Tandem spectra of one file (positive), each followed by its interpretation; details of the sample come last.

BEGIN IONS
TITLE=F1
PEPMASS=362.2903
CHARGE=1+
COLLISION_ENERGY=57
55.055 7 C4H7+
57.070 10 C4H9+
67.055 14 C5H7+
69.070 9 C5H9+
81.070 15 C6H9+
95.086 13 C7H11+
97.101 4 C7H13+
109.101 7 C8H13+
217.196 5 C16H25+
235.205 8
253.217 8 C16H29O2+
271.227 24 C16H31O3+ loss of C3H9NO2
327.253 100 C19H35O4+ loss of H2O + NH3
END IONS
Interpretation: Likely formula C19H36O5 ([M+NH4]+, ion C19H40NO5+). Estimated probability 0.95. Retention time: 0.4 min.

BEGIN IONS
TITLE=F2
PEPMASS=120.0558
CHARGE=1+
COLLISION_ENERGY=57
51.024 1 C4H3+ loss of C2H3N3
52.031 1
56.050 1
65.039 3 C5H5+ loss of CHN3
66.034 1 C4H4N+ loss of C2H2N2
74.060 1
78.034 7 C5H4N+ loss of CH2N2
79.042 13 C5H5N+•
92.050 4
93.045 4 C5H5N2+ loss of HCN
95.049 1
103.054 4
111.032 5
120.056 100 C6H6N3+ (precursor)
END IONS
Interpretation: Likely formula C6H5N3 ([M+H]+, ion C6H6N3+). Class: Pyridines and derivatives. Estimated probability 0.99. Retention time: 0.4 min.
Structure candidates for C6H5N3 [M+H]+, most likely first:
Benzotriazole, c1ccc2n[nH]nc2c1 26%
N'-pyridin-4-ylmethanediimine, N=C=Nc1ccncc1 4%
other 70%

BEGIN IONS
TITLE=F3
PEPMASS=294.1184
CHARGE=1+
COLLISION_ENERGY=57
56.050 19 C3H6N+
70.029 11 C3H4NO+
70.065 4 C4H8N+
74.060 8 C3H8NO+
84.045 100 C4H6NO+
87.044 11 C4H7O2+
102.055 14 C4H8NO2+
116.070 4 C5H10NO2+
130.050 35 C5H8NO3+
144.066 10 C6H10NO3+
190.071 33 C7H12NO5+
234.097 33 C9H16NO6+ loss of C2H4O2
248.113 54 C10H18NO6+ loss of CH2O2
294.118 79 C11H20NO8+ (precursor)
END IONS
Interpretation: Likely formula C11H19NO8 ([M+H]+, ion C11H20NO8+). Class: Carboxylic acids and derivatives. Estimated probability 0.99. Retention time: 1.0 min.

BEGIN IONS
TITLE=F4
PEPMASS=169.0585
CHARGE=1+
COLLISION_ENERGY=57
70.066 47 C4H8N+ loss of CH2NNaO3
109.076 11
126.093 12
141.066 11
151.086 17
152.032 26 C5H7NNaO3+ loss of NH3
169.059 100 C5H10N2NaO3+ (precursor)
END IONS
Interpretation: Likely formula C5H10N2O3 ([M+Na]+, ion C5H10N2NaO3+). Class: Carboxylic acids and derivatives. Estimated probability 0.98. Retention time: 1.3 min.
Structure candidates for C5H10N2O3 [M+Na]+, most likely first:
Glutamine, NC(=O)CCC(N)C(=O)O 38%
4-Ureido-butyric acid, NC(=O)NCCCC(=O)O 6%
other 56%

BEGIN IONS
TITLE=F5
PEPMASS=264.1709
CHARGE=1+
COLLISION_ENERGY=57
80.050 4 C5H6N+
82.066 4 C5H8N+
84.081 9 C5H10N+
108.081 4 C7H10N+
109.076 6 C6H9N2+
120.081 5 C8H10N+
135.092 18 C8H11N2+
137.107 23 C8H13N2+
149.107 4 C9H13N2+
177.139 5 C11H17N2+ loss of C3H5NO2
203.154 6 C13H19N2+ loss of CH3NO2
220.181 7 C13H22N3+ loss of CO2
235.144 14 C13H19N2O2+ loss of CH3N
264.171 100 C14H22N3O2+ (precursor)
END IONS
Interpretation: Likely formula C14H21N3O2 ([M+H]+, ion C14H22N3O2+). Estimated probability 0.77. Retention time: 2.0 min.

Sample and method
Mass spectrometer: Thermo Q Exactive HF hybrid Orbitrap
Material: bacterial growth medium
Treatment: Pinacidilmonohydrate
Medium: Brain Heart Infusion
Dose: 20 µM
Run type: medium control
Run details: chromatography: HILIC; ACQUITY UPLC BEH Amide (150 x 2.1mm,1.7um)
Project: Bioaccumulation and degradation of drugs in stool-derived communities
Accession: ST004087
